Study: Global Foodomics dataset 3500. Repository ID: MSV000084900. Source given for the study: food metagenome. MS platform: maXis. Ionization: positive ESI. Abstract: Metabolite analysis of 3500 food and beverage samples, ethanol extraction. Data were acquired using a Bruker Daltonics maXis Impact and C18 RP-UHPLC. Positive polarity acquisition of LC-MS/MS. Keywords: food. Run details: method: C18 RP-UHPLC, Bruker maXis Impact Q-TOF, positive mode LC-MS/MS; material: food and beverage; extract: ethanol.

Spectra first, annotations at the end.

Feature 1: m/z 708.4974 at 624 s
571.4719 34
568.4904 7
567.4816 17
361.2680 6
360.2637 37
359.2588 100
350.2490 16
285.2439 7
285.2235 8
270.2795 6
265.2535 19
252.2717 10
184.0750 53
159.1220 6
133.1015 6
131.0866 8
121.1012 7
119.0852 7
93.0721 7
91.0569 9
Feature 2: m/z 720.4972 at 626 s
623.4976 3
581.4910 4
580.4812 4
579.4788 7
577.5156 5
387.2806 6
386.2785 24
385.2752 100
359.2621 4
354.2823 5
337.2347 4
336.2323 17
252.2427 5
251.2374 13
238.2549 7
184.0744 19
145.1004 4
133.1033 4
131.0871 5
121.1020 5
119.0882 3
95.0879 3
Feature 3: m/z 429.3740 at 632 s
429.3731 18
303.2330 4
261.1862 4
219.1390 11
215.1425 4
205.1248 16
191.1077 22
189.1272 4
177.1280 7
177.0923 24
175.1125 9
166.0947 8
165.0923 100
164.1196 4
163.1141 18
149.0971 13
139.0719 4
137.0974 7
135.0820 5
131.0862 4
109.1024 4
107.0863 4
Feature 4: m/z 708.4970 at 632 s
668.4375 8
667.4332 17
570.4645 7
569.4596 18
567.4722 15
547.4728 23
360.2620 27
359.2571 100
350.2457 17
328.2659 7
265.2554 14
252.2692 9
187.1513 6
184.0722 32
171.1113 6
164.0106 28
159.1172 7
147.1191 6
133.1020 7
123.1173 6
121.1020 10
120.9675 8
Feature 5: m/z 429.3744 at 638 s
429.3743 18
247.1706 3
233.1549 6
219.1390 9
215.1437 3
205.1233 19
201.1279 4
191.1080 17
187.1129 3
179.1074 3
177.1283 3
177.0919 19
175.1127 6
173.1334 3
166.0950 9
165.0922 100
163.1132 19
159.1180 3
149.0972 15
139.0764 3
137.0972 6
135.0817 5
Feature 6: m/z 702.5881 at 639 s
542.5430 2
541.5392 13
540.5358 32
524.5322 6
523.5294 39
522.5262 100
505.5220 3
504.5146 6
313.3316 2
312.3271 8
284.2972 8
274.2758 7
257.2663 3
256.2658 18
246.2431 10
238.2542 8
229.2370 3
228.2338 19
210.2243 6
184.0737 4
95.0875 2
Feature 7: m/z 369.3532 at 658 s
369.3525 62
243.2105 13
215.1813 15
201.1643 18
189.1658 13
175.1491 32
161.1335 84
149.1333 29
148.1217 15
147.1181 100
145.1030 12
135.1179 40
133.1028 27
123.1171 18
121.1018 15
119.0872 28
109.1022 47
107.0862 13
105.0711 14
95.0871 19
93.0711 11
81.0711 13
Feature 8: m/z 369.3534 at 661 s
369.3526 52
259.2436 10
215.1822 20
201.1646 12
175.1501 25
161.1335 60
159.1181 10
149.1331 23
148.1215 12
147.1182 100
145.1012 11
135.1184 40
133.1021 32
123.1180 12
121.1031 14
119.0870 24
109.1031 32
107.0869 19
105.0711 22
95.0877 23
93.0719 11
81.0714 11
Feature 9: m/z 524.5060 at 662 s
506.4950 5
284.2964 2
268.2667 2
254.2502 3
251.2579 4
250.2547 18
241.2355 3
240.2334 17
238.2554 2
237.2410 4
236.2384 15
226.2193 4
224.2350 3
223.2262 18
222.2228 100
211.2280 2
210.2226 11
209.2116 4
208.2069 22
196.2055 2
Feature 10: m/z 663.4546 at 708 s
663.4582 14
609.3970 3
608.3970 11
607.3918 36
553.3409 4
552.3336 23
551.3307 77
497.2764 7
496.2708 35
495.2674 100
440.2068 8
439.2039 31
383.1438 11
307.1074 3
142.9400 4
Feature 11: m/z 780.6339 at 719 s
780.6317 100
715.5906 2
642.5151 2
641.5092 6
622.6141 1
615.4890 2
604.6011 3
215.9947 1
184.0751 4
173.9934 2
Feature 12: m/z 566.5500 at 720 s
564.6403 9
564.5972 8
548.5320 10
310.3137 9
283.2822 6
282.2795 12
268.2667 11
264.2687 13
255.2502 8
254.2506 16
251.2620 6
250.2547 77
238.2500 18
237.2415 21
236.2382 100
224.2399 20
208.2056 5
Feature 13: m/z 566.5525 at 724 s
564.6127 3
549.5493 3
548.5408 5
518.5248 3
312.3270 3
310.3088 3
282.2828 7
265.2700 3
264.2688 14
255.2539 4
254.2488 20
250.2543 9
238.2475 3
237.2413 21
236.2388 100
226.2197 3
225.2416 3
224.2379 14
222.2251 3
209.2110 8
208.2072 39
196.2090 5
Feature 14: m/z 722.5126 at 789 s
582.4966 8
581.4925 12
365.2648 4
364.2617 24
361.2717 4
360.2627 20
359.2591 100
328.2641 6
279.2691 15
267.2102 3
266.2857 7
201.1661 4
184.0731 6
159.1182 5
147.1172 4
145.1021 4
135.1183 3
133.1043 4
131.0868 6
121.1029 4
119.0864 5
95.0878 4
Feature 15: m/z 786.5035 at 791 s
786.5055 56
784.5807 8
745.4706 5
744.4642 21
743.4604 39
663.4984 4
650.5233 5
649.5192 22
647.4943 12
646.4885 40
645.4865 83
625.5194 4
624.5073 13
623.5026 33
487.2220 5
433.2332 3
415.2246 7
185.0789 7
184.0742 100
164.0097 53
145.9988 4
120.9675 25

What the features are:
1 (708.4974): Composition C40H71NO7P+; not identified further. (p = 0.91).
Annotated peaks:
- m/z 568.4904 C34H67NO3P+ (C6H4O4 lost)
- m/z 567.4816 C38H63O3+ (C2H8NO4P lost)
- m/z 359.2588 C23H35O3+
- m/z 285.2439 C17H33O3+
- m/z 285.2235 C20H29O+
- m/z 265.2535 C18H33O+
- m/z 252.2717 C17H34N+
- m/z 184.0750 C5H15NO4P+
- m/z 133.1015 C10H13+
- m/z 131.0866 C10H11+
- m/z 121.1012 C9H13+
2 (720.4972): Composition C41H71NO7P+; not identified further. (p = 0.97).
Annotated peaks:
- m/z 359.2621 C23H35O3+
- m/z 354.2823 C24H36NO+
- m/z 336.2323 C16H35NO4P+
- m/z 251.2374 C17H31O+
- m/z 238.2549 C16H32N+
- m/z 184.0744 C5H15NO4P+
- m/z 131.0871 C10H11+
- m/z 121.1020 C9H13+
3 (429.3740): Composition C29H49O2+; not identified further. (p = 0.96).
Annotated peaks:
- m/z 429.3731 C29H49O2+ precursor
- m/z 303.2330 C20H31O2+ (C9H18 lost)
- m/z 261.1862 C17H25O2+ (C12H24 lost)
- m/z 219.1390 C14H19O2+
- m/z 205.1248 C13H17O2+
- m/z 191.1077 C12H15O2+
- m/z 177.1280 C12H17O+
- m/z 177.0923 C11H13O2+
- m/z 175.1125 C12H15O+
- m/z 165.0923 C10H13O2+
- m/z 149.0971 C10H13O+
- m/z 137.0974 C9H13O+
- m/z 135.0820 C9H11O+
4 (708.4970): Composition C38H72NNaO7P+; not identified further.
Annotated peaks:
- m/z 547.4728 C33H64NaO4+ (C5H8NO3P lost)
- m/z 359.2571 C21H36NaO3+
- m/z 328.2659 C22H34NO+
- m/z 265.2554 C18H33O+
- m/z 252.2692 C17H34N+
- m/z 159.1172 C12H15+
- m/z 133.1020 C10H13+
- m/z 123.1173 C9H15+
- m/z 121.1020 C9H13+
5 (429.3744): Composition C29H49O2+; not identified further. Likely class: Prenol lipids.
Possible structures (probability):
- Cc1c(C)c2c(c(C)c1O)C=CC(C)(CCCC(C)CCCC(C)CCCC(C)C)O2 as [M+H]+ 12%
- Tocopherylquinone, CC1=C(C)C(=O)C(CCC(C)(O)CCCC(C)CCCC(C)CCCC(C)C)=C(C)C1=O as [M+H-H2O]+ 9%
- Cc1c(C)c2c(c(C)c1O)CCC(C)(CCCC(C)CCCC(C)CCCC(C)(C)O)O2 as [M+H-H2O]+ 4%
- 13-hydroxy-alpha-tocopherol, Cc1c(C)c2c(c(C)c1O)CCC(C)(CCCC(C)CCCC(C)CCCC(C)CO)O2 as [M+H-H2O]+ 3%
- other 72%
Annotated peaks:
- m/z 429.3743 C29H49O2+ precursor
- m/z 233.1549 C15H21O2+ (C14H28 lost)
- m/z 219.1390 C14H19O2+
- m/z 205.1233 C13H17O2+
- m/z 191.1080 C12H15O2+
- m/z 177.0919 C11H13O2+
- m/z 175.1127 C12H15O+
- m/z 165.0922 C10H13O2+
- m/z 163.1132 C11H15O+
- m/z 149.0972 C10H13O+
- m/z 137.0972 C9H13O+
- m/z 135.0817 C9H11O+
6 (702.5881): Ion C40H80NO8+, likely [M+H]+ of C40H79NO8; structure open.
Annotated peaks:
- m/z 522.5262 C34H68NO2+ (C6H12O6 lost)
- m/z 312.3271 C20H42NO+
- m/z 284.2972 C18H38NO+
- m/z 274.2758 C16H36NO2+
- m/z 256.2658 C16H34NO+
- m/z 238.2542 C16H32N+
- m/z 228.2338 C14H30NO+
- m/z 210.2243 C14H28N+
7 (369.3532): Composition C27H45+; not identified further.
Annotated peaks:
- m/z 369.3525 C27H45+ precursor
- m/z 215.1813 C16H23+ (C11H22 lost)
- m/z 201.1643 C15H21+ (C12H24 lost)
- m/z 189.1658 C14H21+ (C13H24 lost)
- m/z 175.1491 C13H19+ (C14H26 lost)
- m/z 161.1335 C12H17+
- m/z 149.1333 C11H17+
- m/z 147.1181 C11H15+
- m/z 145.1030 C11H13+
- m/z 135.1179 C10H15+
- m/z 133.1028 C10H13+
- m/z 123.1171 C9H15+
- m/z 121.1018 C9H13+
- m/z 119.0872 C9H11+
- m/z 109.1022 C8H13+
- m/z 107.0862 C8H11+
- m/z 105.0711 C8H9+
- m/z 95.0871 C7H11+
- m/z 93.0711 C7H9+
- m/z 81.0711 C6H9+
8 (369.3534): Composition C27H45+; not identified further. (p = 1.00).
Annotated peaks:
- m/z 369.3526 C27H45+ precursor
- m/z 259.2436 C19H31+ (C8H14 lost)
- m/z 215.1822 C16H23+ (C11H22 lost)
- m/z 201.1646 C15H21+ (C12H24 lost)
- m/z 175.1501 C13H19+ (C14H26 lost)
- m/z 161.1335 C12H17+
- m/z 159.1181 C12H15+
- m/z 149.1331 C11H17+
- m/z 147.1182 C11H15+
- m/z 135.1184 C10H15+
- m/z 133.1021 C10H13+
- m/z 123.1180 C9H15+
- m/z 119.0870 C9H11+
- m/z 107.0869 C8H11+
- m/z 105.0711 C8H9+
- m/z 81.0714 C6H9+
9 (524.5060): Ion C33H66NO3+, likely [M+H]+ of C33H65NO3; structure open. Likely class: Sphingolipids.
Annotated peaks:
- m/z 506.4950 C33H64NO2+ (H2O lost)
- m/z 250.2547 C17H32N+
- m/z 240.2334 C15H30NO+
- m/z 236.2384 C16H30N+
- m/z 222.2228 C15H28N+
- m/z 210.2226 C14H28N+
- m/z 208.2069 C14H26N+
10 (663.4546): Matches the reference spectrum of Tris(2,4-di-tert-butylphenyl)phosphate. Formula C42H63O4P, ion [M+H]+, structure CC(C)(C)c1ccc(OP(=O)(Oc2ccc(C(C)(C)C)cc2C(C)(C)C)Oc2ccc(C(C)(C)C)cc2C(C)(C)C)c(C(C)(C)C)c1.
Annotated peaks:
- m/z 663.4582 C42H64O4P+ precursor
- m/z 551.3307 C34H48O4P+ (C8H16 lost)
- m/z 495.2674 C30H40O4P+ (C12H24 lost)
- m/z 383.1438 C22H24O4P+
11 (780.6339): Not annotated.
12 (566.5500): Lipid Cer 36:1;O2 (C36H71NO3, [M+H]+); chains and positions are not fixed.
Annotated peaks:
- m/z 310.3137 C20H40NO+
- m/z 268.2667 C17H34NO+
- m/z 254.2506 C16H32NO+
- m/z 250.2547 C17H32N+
- m/z 236.2382 C16H30N+
- m/z 224.2399 C15H30N+
13 (566.5525): Ion C36H72NO3+, likely [M+H]+ of C36H71NO3; structure open.
Annotated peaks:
- m/z 282.2828 C18H36NO+
- m/z 254.2488 C16H32NO+
- m/z 250.2543 C17H32N+
- m/z 236.2388 C16H30N+
- m/z 224.2379 C15H30N+
- m/z 208.2072 C14H26N+
14 (722.5126): Composition C41H73NO7P+; not identified further.
Annotated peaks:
- m/z 364.2617 C18H39NO4P+
- m/z 359.2591 C23H35O3+
- m/z 279.2691 C19H35O+
- m/z 266.2857 C18H36N+
- m/z 201.1661 C15H21+
- m/z 159.1182 C12H15+
- m/z 147.1172 C11H15+
- m/z 131.0868 C10H11+
- m/z 121.1029 C9H13+
- m/z 119.0864 C9H11+
15 (786.5035): Composition C43H74NNaO8P+; not identified further. Likely class: Glycerophospholipids. (p = 0.98).
Annotated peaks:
- m/z 786.5055 C43H74NNaO8P+ precursor
- m/z 744.4642 C40H68NNaO8P+ (C3H6 lost)
- m/z 649.5192 C41H70NaO4+ (C2H4NO4P lost)
- m/z 415.2246 C19H37NaO6P+
- m/z 164.0097 C2H8NNaO4P+
- m/z 145.9988 C2H6NNaO3P+
